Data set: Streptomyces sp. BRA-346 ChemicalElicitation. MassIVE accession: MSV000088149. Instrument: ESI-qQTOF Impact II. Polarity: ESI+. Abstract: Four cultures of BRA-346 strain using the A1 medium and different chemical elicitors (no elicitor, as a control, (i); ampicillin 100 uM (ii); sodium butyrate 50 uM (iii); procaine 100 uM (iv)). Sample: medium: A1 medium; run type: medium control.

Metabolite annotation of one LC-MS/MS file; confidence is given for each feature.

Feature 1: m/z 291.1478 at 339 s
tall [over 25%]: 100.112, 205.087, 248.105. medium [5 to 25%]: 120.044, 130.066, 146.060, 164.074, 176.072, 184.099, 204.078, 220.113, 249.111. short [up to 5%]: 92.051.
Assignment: Main product ions: 248.105 C17H14NO+, 204.078 C15H10N+, 146.060 C9H8NO+. Level 4: C19H18N2O | [M+H]+.

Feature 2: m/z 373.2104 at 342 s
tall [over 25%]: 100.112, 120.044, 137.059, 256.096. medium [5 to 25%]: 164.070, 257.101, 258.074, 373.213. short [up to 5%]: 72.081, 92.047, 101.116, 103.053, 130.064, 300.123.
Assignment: C21H29N2O4+; most likely C21H28N2O4 as [M+H]+. No structure assigned. Confidence 1.00.
Chance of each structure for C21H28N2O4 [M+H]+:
- CCN(CC)CCOC(=O)c1ccc(NCc2cccc(OC)c2O)cc1: 0.13
- CCN(CC)CCOC(=O)c1ccc(NCc2ccc(O)c(OC)c2)cc1 (in silico): 0.13
- something else: 0.74

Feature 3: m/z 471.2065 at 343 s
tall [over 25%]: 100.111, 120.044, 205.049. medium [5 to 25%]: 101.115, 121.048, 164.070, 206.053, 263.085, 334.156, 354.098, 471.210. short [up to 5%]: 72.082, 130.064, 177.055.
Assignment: Unassigned.

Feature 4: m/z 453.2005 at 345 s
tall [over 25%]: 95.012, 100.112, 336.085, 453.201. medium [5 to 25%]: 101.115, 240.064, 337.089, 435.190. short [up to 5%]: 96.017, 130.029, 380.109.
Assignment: Assigned ions: 336.085 C19H14NO5+, 100.112 C6H14N+, 95.012 C5H3O2+. C25H29N2O6+; most likely C25H28N2O6 as [M+H]+. No structure assigned. Class: Benzene and substituted derivatives. Confidence 0.98.

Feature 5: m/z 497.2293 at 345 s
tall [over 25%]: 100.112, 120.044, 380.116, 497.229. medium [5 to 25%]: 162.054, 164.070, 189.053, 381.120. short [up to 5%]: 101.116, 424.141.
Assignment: Not annotated.

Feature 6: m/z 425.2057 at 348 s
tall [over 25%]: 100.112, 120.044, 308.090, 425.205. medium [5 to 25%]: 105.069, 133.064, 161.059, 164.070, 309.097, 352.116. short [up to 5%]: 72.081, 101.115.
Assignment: Peaks explained: 308.090 C18H14NO4+, 133.064 C9H9O+, 100.112 C6H14N+. C24H29N2O5+; most likely C24H28N2O5 as [M+H]+. No structure assigned. Confidence 0.99.
Chance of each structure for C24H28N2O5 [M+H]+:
- CCN(CC)CCOC(=O)c1ccc(NC(=O)Cc2coc3cc(OC)ccc23)cc1: 0.10
- something else: 0.90

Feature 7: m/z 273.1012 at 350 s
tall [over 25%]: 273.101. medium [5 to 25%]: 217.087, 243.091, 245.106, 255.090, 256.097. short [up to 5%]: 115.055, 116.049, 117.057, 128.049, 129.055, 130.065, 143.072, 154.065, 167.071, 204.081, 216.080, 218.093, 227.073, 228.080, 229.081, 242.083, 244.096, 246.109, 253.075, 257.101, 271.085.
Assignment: Peaks explained: 255.090 C18H11N2+, 245.106 C17H13N2+, 243.091 C17H11N2+, 130.065 C9H8N+. C18H13N2O+; most likely C18H12N2O as [M+H]+. No structure assigned. Confidence 0.97.
Chance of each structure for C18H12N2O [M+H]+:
- 3-(quinolin-6-ylmethylidene)-1H-indol-2-one, O=C1Nc2ccccc2C1=Cc1ccc2ncccc2c1: 0.08
- 3-(quinolin-4-ylmethylidene)-1H-indol-2-one, O=C1Nc2ccccc2C1=Cc1ccnc2ccccc12: 0.04
- something else: 0.88

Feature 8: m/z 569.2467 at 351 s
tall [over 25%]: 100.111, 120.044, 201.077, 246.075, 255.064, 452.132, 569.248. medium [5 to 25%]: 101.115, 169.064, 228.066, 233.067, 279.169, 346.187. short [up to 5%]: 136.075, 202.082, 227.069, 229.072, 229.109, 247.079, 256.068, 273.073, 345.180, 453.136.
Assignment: Unassigned.

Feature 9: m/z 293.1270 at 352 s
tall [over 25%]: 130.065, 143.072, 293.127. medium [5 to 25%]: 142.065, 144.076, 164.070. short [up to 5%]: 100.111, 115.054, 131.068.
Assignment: C18H17N2O2+; most likely C18H16N2O2 as [M+H]+. No structure assigned. Class: Quinolines and derivatives. Confidence 1.00.
Chance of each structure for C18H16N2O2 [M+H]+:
- COC(=O)c1ccc(NCc2ccnc3ccccc23)cc1 (in silico): 0.16
- something else: 0.84

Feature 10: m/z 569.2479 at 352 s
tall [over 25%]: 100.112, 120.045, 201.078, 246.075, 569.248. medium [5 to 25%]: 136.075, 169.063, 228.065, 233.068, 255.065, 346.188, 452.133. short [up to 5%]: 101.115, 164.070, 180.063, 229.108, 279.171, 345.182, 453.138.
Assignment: Unassigned.

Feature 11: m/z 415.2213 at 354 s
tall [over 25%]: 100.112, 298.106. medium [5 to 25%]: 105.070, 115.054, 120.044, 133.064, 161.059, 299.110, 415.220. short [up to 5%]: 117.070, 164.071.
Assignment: Fragment formulas: 298.106 C17H16NO4+, 161.059 C10H9O2+, 115.054 C9H7+, 100.112 C6H14N+. C23H31N2O5+; most likely C23H30N2O5 as [M+H]+. No structure assigned. Class: Benzene and substituted derivatives. Confidence 0.99.

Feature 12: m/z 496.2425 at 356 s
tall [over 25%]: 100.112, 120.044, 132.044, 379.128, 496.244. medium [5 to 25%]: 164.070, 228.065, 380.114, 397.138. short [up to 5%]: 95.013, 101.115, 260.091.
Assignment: Unassigned.

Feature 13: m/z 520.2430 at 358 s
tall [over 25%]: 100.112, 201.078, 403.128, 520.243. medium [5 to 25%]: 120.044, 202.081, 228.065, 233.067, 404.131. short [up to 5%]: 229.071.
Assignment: No annotation.

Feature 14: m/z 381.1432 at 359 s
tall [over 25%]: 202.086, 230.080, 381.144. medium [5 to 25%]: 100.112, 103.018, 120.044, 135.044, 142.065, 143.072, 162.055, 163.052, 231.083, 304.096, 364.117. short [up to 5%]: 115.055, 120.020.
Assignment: C21H21N2O5+; most likely C21H20N2O5 as [M+H]+. No structure assigned. Confidence 0.94.

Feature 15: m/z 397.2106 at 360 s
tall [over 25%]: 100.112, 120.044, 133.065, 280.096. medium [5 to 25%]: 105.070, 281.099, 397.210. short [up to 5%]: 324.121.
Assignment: C23H29N2O4+; most likely C23H28N2O4 as [M+H]+. No structure assigned. Class: Benzene and substituted derivatives. Confidence 1.00.
Chance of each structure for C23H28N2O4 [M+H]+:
- CCN(CC)CCOC(=O)c1ccc(NC(=O)C2COc3ccccc3C2)cc1 (in silico): 0.13
- something else: 0.87

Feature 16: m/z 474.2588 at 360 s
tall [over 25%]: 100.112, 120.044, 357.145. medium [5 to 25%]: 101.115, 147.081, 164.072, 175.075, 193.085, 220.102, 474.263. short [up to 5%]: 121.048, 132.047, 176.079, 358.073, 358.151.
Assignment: Unassigned.

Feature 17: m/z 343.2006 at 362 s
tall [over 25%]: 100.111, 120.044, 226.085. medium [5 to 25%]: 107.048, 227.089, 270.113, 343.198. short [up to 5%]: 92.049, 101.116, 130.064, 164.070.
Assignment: Peaks explained: 226.085 C14H12NO2+, 107.048 C7H7O+, 100.111 C6H14N+. C20H27N2O3+; most likely C20H26N2O3 as [M+H]+. No structure assigned. Class: Benzene and substituted derivatives. Confidence 1.00.

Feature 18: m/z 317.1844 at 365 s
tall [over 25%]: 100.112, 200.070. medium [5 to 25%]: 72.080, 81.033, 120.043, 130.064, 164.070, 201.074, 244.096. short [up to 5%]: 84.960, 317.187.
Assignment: Fragment formulas: 200.070 C12H10NO2+, 100.112 C6H14N+, 81.033 C5H5O+. C18H25N2O3+; most likely C18H24N2O3 as [M+H]+. No structure assigned. Class: Benzene and substituted derivatives. Confidence 0.98.
Chance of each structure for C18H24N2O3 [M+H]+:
- CCN(CC)CCOC(=O)c1ccc(NCc2ccco2)cc1 (in silico): 0.14
- something else: 0.86

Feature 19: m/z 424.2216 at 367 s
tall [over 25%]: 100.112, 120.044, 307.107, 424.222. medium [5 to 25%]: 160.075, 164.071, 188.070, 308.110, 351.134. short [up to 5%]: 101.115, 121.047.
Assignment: Fragments: 307.107 C18H15N2O3+, 100.112 C6H14N+. C24H30N3O4+; most likely C24H29N3O4 as [M+H]+. No structure assigned. Class: Benzene and substituted derivatives. Confidence 0.99.

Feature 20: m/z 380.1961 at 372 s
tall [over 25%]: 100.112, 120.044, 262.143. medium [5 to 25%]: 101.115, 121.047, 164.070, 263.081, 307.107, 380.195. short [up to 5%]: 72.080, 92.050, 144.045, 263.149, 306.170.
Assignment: C22H26N3O3+; most likely C22H25N3O3 as [M+H]+. No structure assigned. Confidence 0.97.
Chance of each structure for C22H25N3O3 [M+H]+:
- CCN(CC)CCOC(=O)c1ccc(NC(=O)c2cc3ccccc3[nH]2)cc1 (in silico): 0.11
- something else: 0.89
